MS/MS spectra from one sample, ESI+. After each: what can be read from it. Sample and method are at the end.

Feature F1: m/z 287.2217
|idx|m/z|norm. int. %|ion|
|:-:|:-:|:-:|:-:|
|1|55.0551|2|C4H7+|
|2|69.0707|52|C5H9+|
|3|70.0741|3||
|4|71.0500|3|C4H7O+ (*C(=O)C(C)C)|
|5|83.0863|2||
|6|89.0604|1||
|7|111.1174|100|C8H15+|
|8|112.1207|9||
|9|184.9699|2||
|10|199.1697|2||
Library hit: 2,2,4-Trimethyl-1,3-pentadienol diisobutyrate; C16H30O4; [M+H]+; CC(C)C(=O)OCC(C)(C)C(OC(=O)C(C)C)C(C)C. Regioisomers cannot be ruled out by MS2. Class: Organic acids and derivatives / Carboxylic acids and derivatives. Elutes at 43.5 min. Collision energy 30.

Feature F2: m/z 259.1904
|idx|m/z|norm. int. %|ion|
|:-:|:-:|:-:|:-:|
|1|57.0708|27||
|2|101.0603|54|C5H9O2+|
|3|111.0445|54|C6H7O2+|
|4|113.0604|18||
|5|122.9248|28||
|6|123.9406|7||
|7|129.0551|100|C6H9O3+|
|8|147.0653|64|C6H11O4+|
|9|171.1018|22||
|10|174.9852|26||
|11|177.0795|7||
|12|185.1179|13|C10H17O3+|
|13|189.1118|8||
|14|217.0319|10||
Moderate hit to dibutyladipate, CCCCOC(=O)CCCCC(=O)OCCCC; C14H26O4 as [M+H]+. The formula is firmer than the structure. (Fatty Acyls). Elutes at 43.5 min. Collision energy 30.

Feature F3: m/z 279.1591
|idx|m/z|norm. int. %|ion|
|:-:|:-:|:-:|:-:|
|1|57.0708|7|C4H9+|
|2|118.9429|3||
|3|135.9457|12||
|4|149.0236|100|C8H5O3+|
|5|150.0270|9||
|6|153.9563|8||
|7|160.9898|4||
|8|167.0347|3||
|9|177.9925|4||
|10|179.0003|6||
|11|191.0706|9|C11H11O3+|
|12|196.0031|4||
|13|209.0813|12|C11H13O4+|
|14|221.0472|5||
C16H23O4+; most likely C16H22O4 as [M+H]+. No structure assigned. Class: Benzene and substituted derivatives. Elutes at 43.7 min. Collision energy 30.
Possible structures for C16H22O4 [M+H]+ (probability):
  Dibutyl phthalate, CCCCOC(=O)c1ccccc1C(=O)OCCCC 0.30
  Diisobutyl phthalate, CC(C)COC(=O)c1ccccc1C(=O)OCC(C)C 0.09
  not listed 0.61

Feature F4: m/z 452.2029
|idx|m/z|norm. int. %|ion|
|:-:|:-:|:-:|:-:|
|1|57.0343|23|C3H5O+|
|2|75.0447|59|C3H7O2+|
|3|93.0555|100|C3H9O3+|
|4|112.8956|20||
|5|113.0454|14||
|6|129.0114|14||
|7|132.0447|46|C8H6NO+|
|8|209.7856|14||
|9|210.9250|12||
|10|269.0936|22||
|11|325.1216|16||
|12|337.1703|14||
|13|343.1280|34|C15H21NO8+•|
C21H30N3O8+; most likely C21H26N2O8 as [M+NH4]+. No structure assigned. Class: Benzene and substituted derivatives. Elutes at 43.7 min. Collision energy 30.
Possible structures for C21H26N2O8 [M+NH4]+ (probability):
  O=C(Nc1ccc(Cc2ccc(NC(=O)OCC(O)CO)cc2)cc1)OCC(O)CO (in silico) 0.21
  O=C(Nc1ccc(Cc2ccc(NC(=O)OC(CO)CO)cc2)cc1)OC(CO)CO 0.06
  not listed 0.73

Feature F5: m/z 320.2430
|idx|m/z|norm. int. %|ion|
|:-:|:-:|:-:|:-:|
|1|57.0705|2||
|2|69.0709|21|C5H9+|
|3|76.9011|2||
|4|83.0863|2||
|5|109.1021|4||
|6|111.1175|100|C8H15+|
|7|112.1207|7||
|8|118.9377|2||
|9|122.9249|9||
|10|129.1277|20|C8H17O+|
|11|149.0237|10||
|12|189.1833|2||
|13|199.1700|14|C12H23O2+|
|14|218.7894|2||
C16H34NO5+; most likely C16H30O5 as [M+NH4]+. No structure assigned. Elutes at 43.8 min. Collision energy 30.

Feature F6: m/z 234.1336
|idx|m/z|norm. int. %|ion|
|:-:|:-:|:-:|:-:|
|1|57.0707|3||
|2|89.0603|7|C4H9O2+|
|3|98.9198|5||
|4|101.0602|13|C5H9O2+|
|5|109.1015|3||
|6|111.0449|15|C6H7O2+|
|7|129.0548|8|C6H9O3+|
|8|155.0707|22|C8H11O3+|
|9|173.0813|50|C8H13O4+|
|10|173.1177|3||
|11|174.0850|5||
|12|199.0972|8|C10H15O4+|
|13|217.1074|100|C10H17O5+|
|14|218.1111|11||
Ion formula C10H20NO5+; adduct and structure open. Elutes at 43.8 min. Collision energy 30.

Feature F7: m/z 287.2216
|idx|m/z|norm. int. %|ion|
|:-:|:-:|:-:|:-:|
|1|55.0551|2|C4H7+|
|2|69.0707|53|C5H9+|
|3|70.0741|2||
|4|71.0499|2|C4H7O+ (*C(=O)C(C)C)|
|5|83.0863|2||
|6|89.0604|2||
|7|111.1175|100|C8H15+|
|8|112.1207|8||
|9|184.9695|2||
|10|199.1694|2||
Level 2: 2,2,4-Trimethyl-1,3-pentadienol diisobutyrate | C16H30O4 | [M+H]+ | CC(C)C(=O)OCC(C)(C)C(OC(=O)C(C)C)C(C)C. Belongs to Carboxylic acids and derivatives. Elutes at 43.8 min. Collision energy 30.

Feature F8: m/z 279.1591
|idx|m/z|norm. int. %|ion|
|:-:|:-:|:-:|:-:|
|1|57.0708|7|C4H9+|
|2|118.9431|3||
|3|135.9456|11||
|4|149.0237|100|C8H5O3+|
|5|150.0271|8||
|6|153.9563|9||
|7|160.9898|4||
|8|167.0347|3||
|9|177.9925|5||
|10|179.0003|6||
|11|191.0707|8|C11H11O3+|
|12|196.0035|4||
|13|209.0812|13|C11H13O4+|
|14|221.0476|6||
C16H23O4+; most likely C16H22O4 as [M+H]+. No structure assigned. Class: Benzene and substituted derivatives. Elutes at 43.9 min. Collision energy 30.
Possible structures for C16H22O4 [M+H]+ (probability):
  Dibutyl phthalate, CCCCOC(=O)c1ccccc1C(=O)OCCCC 0.30
  Diisobutyl phthalate, CC(C)COC(=O)c1ccccc1C(=O)OCC(C)C 0.09
  not listed 0.61

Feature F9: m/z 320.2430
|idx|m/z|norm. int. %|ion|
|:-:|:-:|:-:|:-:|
|1|69.0708|21|C5H9+|
|2|70.0740|2||
|3|71.0861|2||
|4|109.1022|3||
|5|111.1175|100|C8H15+|
|6|112.1207|10||
|7|122.9249|9||
|8|129.1280|22|C8H17O+|
|9|149.0235|13||
|10|199.1693|11|C12H23O2+|
|11|215.1647|4||
C16H34NO5+; most likely C16H30O5 as [M+NH4]+. No structure assigned. Elutes at 44.1 min. Collision energy 30.

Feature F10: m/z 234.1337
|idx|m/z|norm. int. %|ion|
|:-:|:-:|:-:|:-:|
|1|59.0500|4||
|2|89.0604|6|C4H9O2+|
|3|98.9194|4||
|4|101.0605|13|C5H9O2+|
|5|109.1020|3||
|6|111.0447|15|C6H7O2+|
|7|129.0550|7|C6H9O3+|
|8|155.0707|25|C8H11O3+|
|9|156.0742|3||
|10|173.0812|50|C8H13O4+|
|11|174.0849|4||
|12|199.0972|7|C10H15O4+|
|13|217.1073|100|C10H17O5+|
|14|218.1106|15||
Ion formula C10H20NO5+; adduct and structure open. Elutes at 44.1 min. Collision energy 30.

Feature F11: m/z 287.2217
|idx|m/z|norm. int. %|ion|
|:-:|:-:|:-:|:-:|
|1|55.0551|2|C4H7+|
|2|69.0707|52|C5H9+|
|3|70.0741|3||
|4|71.0500|3|C4H7O+ (*C(=O)C(C)C)|
|5|83.0864|2||
|6|89.0606|1||
|7|111.1175|100|C8H15+|
|8|112.1207|8||
|9|184.9696|2||
|10|199.1694|2||
Level 2: 2,2,4-Trimethyl-1,3-pentadienol diisobutyrate | C16H30O4 | [M+H]+ | CC(C)C(=O)OCC(C)(C)C(OC(=O)C(C)C)C(C)C. (Organic acids and derivatives > Carboxylic acids and derivatives). Elutes at 44.1 min. Collision energy 30.

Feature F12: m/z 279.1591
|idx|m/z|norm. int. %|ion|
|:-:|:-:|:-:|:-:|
|1|57.0708|7|C4H9+|
|2|118.9432|3||
|3|135.9456|12||
|4|149.0237|100|C8H5O3+|
|5|150.0270|8||
|6|153.9564|8||
|7|160.9899|5||
|8|167.0343|3||
|9|177.9922|4||
|10|179.0004|7||
|11|191.0707|10|C11H11O3+|
|12|196.0033|4||
|13|209.0812|12|C11H13O4+|
|14|221.0471|6||
C16H23O4+; most likely C16H22O4 as [M+H]+. No structure assigned. Class: Benzene and substituted derivatives. Elutes at 44.2 min. Collision energy 30.
Possible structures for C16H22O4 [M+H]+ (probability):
  Dibutyl phthalate, CCCCOC(=O)c1ccccc1C(=O)OCCCC 0.30
  Diisobutyl phthalate, CC(C)COC(=O)c1ccccc1C(=O)OCC(C)C 0.09
  not listed 0.61

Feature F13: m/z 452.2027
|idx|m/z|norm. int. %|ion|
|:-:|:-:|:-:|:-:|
|1|52.9398|10||
|2|57.0344|30|C3H5O+|
|3|71.0605|11|C3H7N2+|
|4|75.0449|59|C3H7O2+|
|5|93.0556|100|C3H9O3+|
|6|112.8965|19||
|7|132.0449|35|C8H6NO+|
|8|153.1116|15||
|9|225.1031|14|C14H13N2O+|
|10|343.1293|28|C18H19N2O5+|
|11|417.1651|23||
C21H30N3O8+; most likely C21H26N2O8 as [M+NH4]+. No structure assigned. Class: Benzene and substituted derivatives. Elutes at 44.2 min. Collision energy 30.
Possible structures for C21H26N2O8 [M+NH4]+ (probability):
  O=C(Nc1ccc(Cc2ccc(NC(=O)OCC(O)CO)cc2)cc1)OCC(O)CO (in silico) 0.21
  O=C(Nc1ccc(Cc2ccc(NC(=O)OC(CO)CO)cc2)cc1)OC(CO)CO 0.06
  not listed 0.73

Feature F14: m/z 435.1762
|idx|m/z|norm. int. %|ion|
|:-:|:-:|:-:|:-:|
|1|53.9952|18||
|2|57.0345|33|C3H5O+|
|3|75.0449|57|C3H7O2+|
|4|86.1201|19||
|5|93.0557|100|C3H9O3+|
|6|132.0453|60|C8H6NO+|
|7|150.0555|29|C8H8NO2+|
|8|205.9654|21||
|9|322.3542|24||
|10|322.8250|22||
Ion formula C21H27N2O8+; adduct and structure open. This ion alone may not settle the call. Elutes at 44.2 min. Collision energy 30.

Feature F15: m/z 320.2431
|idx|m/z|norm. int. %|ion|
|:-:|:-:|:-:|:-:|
|1|59.0502|4||
|2|67.0399|2||
|3|69.0709|22|C5H9+|
|4|89.0602|2||
|5|109.1018|2||
|6|111.1175|100|C8H15+|
|7|112.1210|6||
|8|122.9250|10||
|9|129.1281|19|C8H17O+|
|10|149.0238|11||
|11|167.0345|2||
|12|199.1695|13|C12H23O2+|
|13|238.9057|2||
C16H34NO5+; most likely C16H30O5 as [M+NH4]+. No structure assigned. Elutes at 44.4 min. Collision energy 30.

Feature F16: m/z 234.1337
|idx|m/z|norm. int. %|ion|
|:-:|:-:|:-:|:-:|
|1|59.0501|4|C3H7O+|
|2|69.0707|3||
|3|89.0602|6|C4H9O2+|
|4|98.9195|3||
|5|101.0606|11|C5H9O2+|
|6|111.0448|14|C6H7O2+|
|7|111.1176|3||
|8|129.0549|5|C6H9O3+|
|9|155.0707|25|C8H11O3+|
|10|173.0811|51|C8H13O4+|
|11|174.0845|5||
|12|199.0966|7|C10H15O4+|
|13|217.1073|100|C10H17O5+|
|14|218.1105|10||
Ion formula C10H20NO5+; adduct and structure open. Elutes at 44.4 min. Collision energy 30.

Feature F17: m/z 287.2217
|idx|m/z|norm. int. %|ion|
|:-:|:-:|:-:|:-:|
|1|55.0551|2|C4H7+|
|2|69.0707|52|C5H9+|
|3|70.0740|3||
|4|71.0499|2|C4H7O+ (*C(=O)C(C)C)|
|5|83.0863|2||
|6|89.0605|2||
|7|111.1175|100|C8H15+|
|8|112.1207|9||
|9|184.9697|2||
|10|199.1699|2||
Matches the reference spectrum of 2,2,4-Trimethyl-1,3-pentadienol diisobutyrate. Formula C16H30O4, ion [M+H]+, structure CC(C)C(=O)OCC(C)(C)C(OC(=O)C(C)C)C(C)C. (Organic acids and derivatives / Carboxylic acids and derivatives). Elutes at 44.4 min. Collision energy 30.

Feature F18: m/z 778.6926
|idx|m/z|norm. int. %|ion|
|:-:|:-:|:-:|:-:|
|1|57.0709|43|C4H9+|
|2|81.0707|100|C6H9+|
|3|83.0861|43|C6H11+|
|4|85.9527|36||
|5|95.0860|57|C7H11+|
|6|97.1020|61|C7H13+|
|7|109.1016|47|C8H13+|
|8|119.9510|41||
|9|123.1174|39|C9H15+|
|10|134.0308|36||
|11|242.2492|40|C15H32NO+|
|12|271.2281|58|C16H31O3+|
|13|415.1235|44||
|14|554.2732|42||
Ion formula C48H92NO6+; adduct and structure open. Class: Glycerolipids. Elutes at 44.5 min. Collision energy 30.

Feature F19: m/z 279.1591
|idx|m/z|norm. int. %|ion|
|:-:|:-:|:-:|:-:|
|1|57.0708|8|C4H9+|
|2|118.9431|3||
|3|135.9458|12||
|4|149.0238|100|C8H5O3+|
|5|150.0273|7||
|6|153.9563|9||
|7|160.9899|5||
|8|167.0347|3||
|9|177.9924|4||
|10|179.0009|6||
|11|191.0706|9|C11H11O3+|
|12|196.0037|3||
|13|209.0814|13|C11H13O4+|
|14|221.0476|6||
C16H23O4+; most likely C16H22O4 as [M+H]+. No structure assigned. Class: Benzene and substituted derivatives. Elutes at 44.5 min. Collision energy 30.
Possible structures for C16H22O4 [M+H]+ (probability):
  Dibutyl phthalate, CCCCOC(=O)c1ccccc1C(=O)OCCCC 0.30
  Diisobutyl phthalate, CC(C)COC(=O)c1ccccc1C(=O)OCC(C)C 0.09
  not listed 0.61

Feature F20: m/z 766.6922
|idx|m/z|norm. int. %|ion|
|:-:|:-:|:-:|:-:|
|1|57.0708|35|C4H9+|
|2|69.0704|26|C5H9+|
|3|71.0864|26|C5H11+|
|4|83.0863|54|C6H11+|
|5|95.0861|75|C7H11+|
|6|109.1017|77|C8H13+|
|7|146.0771|28||
|8|307.9736|29||
|9|467.4095|100|C29H55O4+|
|10|521.4566|87|C33H61O4+|
|11|549.4875|43||
|12|609.8269|28||
|13|728.6569|27||
Ion formula C47H92NO6+; adduct and structure open. Class: Glycerolipids. Elutes at 44.6 min. Collision energy 30.

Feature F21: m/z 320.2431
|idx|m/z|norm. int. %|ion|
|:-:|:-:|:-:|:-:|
|1|59.0499|3||
|2|69.0708|28|C5H9+|
|3|71.0497|2||
|4|71.0865|2||
|5|109.1022|3||
|6|111.1175|100|C8H15+|
|7|112.1206|7||
|8|122.9248|7||
|9|129.1279|25|C8H17O+|
|10|149.0233|12||
|11|187.1707|3||
|12|199.1698|14|C12H23O2+|
|13|215.8441|3||
|14|263.7720|2||
C16H34NO5+; most likely C16H30O5 as [M+NH4]+. No structure assigned. Elutes at 44.6 min. Collision energy 30.

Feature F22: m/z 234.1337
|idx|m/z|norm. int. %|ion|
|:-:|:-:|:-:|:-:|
|1|55.0550|3||
|2|57.0707|4||
|3|59.0500|4||
|4|89.0605|4||
|5|101.0602|11|C5H9O2+|
|6|111.0447|18|C6H7O2+|
|7|129.0553|9|C6H9O3+|
|8|155.0709|28|C8H11O3+|
|9|173.0812|57|C8H13O4+|
|10|174.0853|4||
|11|179.1069|4||
|12|199.0969|6|C10H15O4+|
|13|217.1074|100|C10H17O5+|
|14|218.1116|12||
Ion formula C10H20NO5+; adduct and structure open. Elutes at 44.7 min. Collision energy 30.

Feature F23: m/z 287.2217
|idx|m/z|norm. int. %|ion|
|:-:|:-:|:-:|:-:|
|1|55.0551|3|C4H7+|
|2|69.0707|48|C5H9+|
|3|70.0741|3||
|4|71.0500|2|C4H7O+ (*C(=O)C(C)C)|
|5|83.0863|2||
|6|89.0605|2||
|7|111.1174|100|C8H15+|
|8|112.1207|9||
|9|184.9694|2||
|10|199.1695|2||
Level 2: 2,2,4-Trimethyl-1,3-pentadienol diisobutyrate | C16H30O4 | [M+H]+ | O(CC(C)(C)C(OC(=O)C(C)C)C(C)C)C(=O)C(C)C. Compound class: Organic acids and derivatives / Carboxylic acids and derivatives. Elutes at 44.7 min. Collision energy 30.

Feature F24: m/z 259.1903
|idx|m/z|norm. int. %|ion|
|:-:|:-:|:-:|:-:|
|1|57.0708|33|C4H9+|
|2|69.0707|8|C5H9+|
|3|101.0603|67|C5H9O2+|
|4|111.0447|58|C6H7O2+|
|5|113.0602|20||
|6|122.9252|38||
|7|129.0551|100|C6H9O3+|
|8|135.0328|8||
|9|139.9637|8||
|10|147.0654|82|C6H11O4+|
|11|171.1016|25||
|12|174.9856|18||
|13|185.1182|12|C10H17O3+|
|14|217.0331|7||
Tentative: dibutyladipate (C14H26O4, [M+H]+), CCCCOC(=O)CCCCC(=O)OCCCC, or a close isomer. Belongs to Fatty Acyls. Elutes at 44.7 min. Collision energy 30.

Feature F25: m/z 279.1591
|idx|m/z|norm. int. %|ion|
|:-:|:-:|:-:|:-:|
|1|57.0708|9|C4H9+|
|2|135.9457|11||
|3|136.9531|3||
|4|149.0237|100|C8H5O3+|
|5|150.0269|8||
|6|153.9563|8||
|7|160.9899|4||
|8|167.0343|3||
|9|177.9926|4||
|10|179.0003|7||
|11|191.0704|8|C11H11O3+|
|12|196.0032|3||
|13|209.0810|12|C11H13O4+|
|14|221.0476|4||
C16H23O4+; most likely C16H22O4 as [M+H]+. No structure assigned. Class: Benzene and substituted derivatives. Elutes at 44.8 min. Collision energy 30.
Possible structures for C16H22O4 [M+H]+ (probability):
  Dibutyl phthalate, CCCCOC(=O)c1ccccc1C(=O)OCCCC 0.30
  Diisobutyl phthalate, CC(C)COC(=O)c1ccccc1C(=O)OCC(C)C 0.09
  not listed 0.61

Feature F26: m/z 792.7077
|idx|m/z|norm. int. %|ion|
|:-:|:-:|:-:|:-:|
|1|67.0550|59|C5H7+|
|2|69.0709|47|C5H9+|
|3|71.0861|46|C5H11+|
|4|81.0704|54|C6H9+|
|5|95.0862|100|C7H11+|
|6|109.1019|70|C8H13+|
|7|114.9927|45||
|8|123.1176|63|C9H15+|
|9|134.8875|55||
|10|412.7675|51||
|11|493.4283|61||
|12|548.7374|57||
|13|615.5103|58||
C49H94NO6+; most likely C49H90O6 as [M+NH4]+. No structure assigned. Class: Glycerolipids. Elutes at 44.9 min. Collision energy 30.

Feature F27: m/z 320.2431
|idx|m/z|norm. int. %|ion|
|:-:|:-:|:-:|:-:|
|1|59.0502|2||
|2|69.0708|25|C5H9+|
|3|82.0070|2||
|4|86.0928|2||
|5|97.8959|2||
|6|109.1017|3||
|7|111.1175|100|C8H15+|
|8|112.1209|9||
|9|122.9253|6||
|10|129.1278|20|C8H17O+|
|11|149.0232|11||
|12|199.1694|13|C12H23O2+|
|13|215.1644|3||
|14|239.2973|3||
C16H34NO5+; most likely C16H30O5 as [M+NH4]+. No structure assigned. Elutes at 44.9 min. Collision energy 30.

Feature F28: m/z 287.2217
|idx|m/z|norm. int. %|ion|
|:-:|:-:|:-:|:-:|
|1|55.0551|3|C4H7+|
|2|69.0708|52|C5H9+|
|3|70.0741|3||
|4|71.0500|2|C4H7O+ (*C(=O)C(C)C)|
|5|83.0863|2||
|6|89.0606|1||
|7|111.1175|100|C8H15+|
|8|112.1207|9||
|9|184.9695|2||
|10|199.1691|1||
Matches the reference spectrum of 2,2,4-Trimethyl-1,3-pentadienol diisobutyrate. Formula C16H30O4, ion [M+H]+, structure O=C(OC(C(C)C)C(C)(C)COC(=O)C(C)C)C(C)C. (Organic acids and derivatives / Carboxylic acids and derivatives). Elutes at 45.0 min. Collision energy 30.

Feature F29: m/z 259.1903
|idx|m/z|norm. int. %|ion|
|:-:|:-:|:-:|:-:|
|1|57.0708|27|C4H9+|
|2|101.0603|53|C5H9O2+|
|3|111.0447|48|C6H7O2+|
|4|113.0604|16|C6H9O2+|
|5|122.9251|26||
|6|129.0551|100|C6H9O3+|
|7|130.0584|6||
|8|147.0654|67|C6H11O4+|
|9|171.1020|15|C9H15O3+|
|10|174.9854|24||
|11|175.9623|7||
|12|185.1185|10|C10H17O3+|
|13|217.0315|7||
|14|245.1746|6|C13H25O4+|
C14H27O4+; most likely C14H26O4 as [M+H]+. No structure assigned. Class: Fatty Acyls. Elutes at 45.0 min. Collision energy 30.
Possible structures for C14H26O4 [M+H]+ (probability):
  Diisobutyl adipate, CC(C)COC(=O)CCCCC(=O)OCC(C)C 0.49
  dibutyladipate, CCCCOC(=O)CCCCC(=O)OCCCC 0.13
  not listed 0.38

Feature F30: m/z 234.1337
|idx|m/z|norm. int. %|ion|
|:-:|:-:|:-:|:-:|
|1|89.0602|6|C4H9O2+|
|2|98.9194|4||
|3|101.0605|15|C5H9O2+|
|4|101.0964|3||
|5|111.0446|16|C6H7O2+|
|6|129.0550|9|C6H9O3+|
|7|155.0706|27|C8H11O3+|
|8|173.0813|55|C8H13O4+|
|9|173.1168|3||
|10|174.0849|5||
|11|199.0970|8|C10H15O4+|
|12|217.1073|100|C10H17O5+|
|13|217.1292|3||
|14|218.1110|12||
Ion formula C10H20NO5+; adduct and structure open. Elutes at 45.0 min. Collision energy 30.

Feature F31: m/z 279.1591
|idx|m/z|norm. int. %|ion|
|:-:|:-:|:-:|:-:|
|1|57.0708|9|C4H9+|
|2|118.9431|3||
|3|135.9457|11||
|4|149.0237|100|C8H5O3+|
|5|150.0271|8||
|6|153.9563|8||
|7|160.9900|4||
|8|167.0347|3||
|9|177.9925|4||
|10|179.0004|7||
|11|191.0705|8|C11H11O3+|
|12|196.0033|4||
|13|209.0812|13|C11H13O4+|
|14|221.0475|5||
C16H23O4+; most likely C16H22O4 as [M+H]+. No structure assigned. Class: Benzene and substituted derivatives. Elutes at 45.1 min. Collision energy 30.
Possible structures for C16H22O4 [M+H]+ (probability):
  Dibutyl phthalate, CCCCOC(=O)c1ccccc1C(=O)OCCCC 0.30
  Diisobutyl phthalate, CC(C)COC(=O)c1ccccc1C(=O)OCC(C)C 0.09
  not listed 0.61

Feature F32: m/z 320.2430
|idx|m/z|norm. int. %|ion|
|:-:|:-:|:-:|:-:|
|1|57.0709|2||
|2|59.0497|2||
|3|69.0709|22|C5H9+|
|4|74.9203|2||
|5|89.0604|2||
|6|111.1175|100|C8H15+|
|7|112.1208|12||
|8|122.9253|6||
|9|129.1278|20|C8H17O+|
|10|147.8983|2||
|11|149.0235|10||
|12|199.1698|9|C12H23O2+|
C16H34NO5+; most likely C16H30O5 as [M+NH4]+. No structure assigned. Elutes at 45.2 min. Collision energy 30.

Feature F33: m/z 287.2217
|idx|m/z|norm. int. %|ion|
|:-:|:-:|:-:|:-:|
|1|55.0551|3|C4H7+|
|2|69.0707|58|C5H9+|
|3|70.0741|3||
|4|71.0500|2|C4H7O+ (*C(=O)C(C)C)|
|5|83.0862|2||
|6|89.0606|2||
|7|111.1175|100|C8H15+|
|8|112.1208|9||
|9|184.9700|2||
|10|199.1695|2||
Neutral formula C16H30O4 ([M+H]+); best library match 2,2,4-Trimethyl-1,3-pentadienol diisobutyrate, SMILES CC(C)C(=O)OCC(C)(C)C(OC(=O)C(C)C)C(C)C. (Carboxylic acids and derivatives). Elutes at 45.3 min. Collision energy 30.

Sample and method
Species named by the depositors: Reticulitermes speratus
Acquired on: Q Exactive
Sample: tissue: Soldier midgut content; organism: Reticulitermes speratus; isolate: SMC_MT548
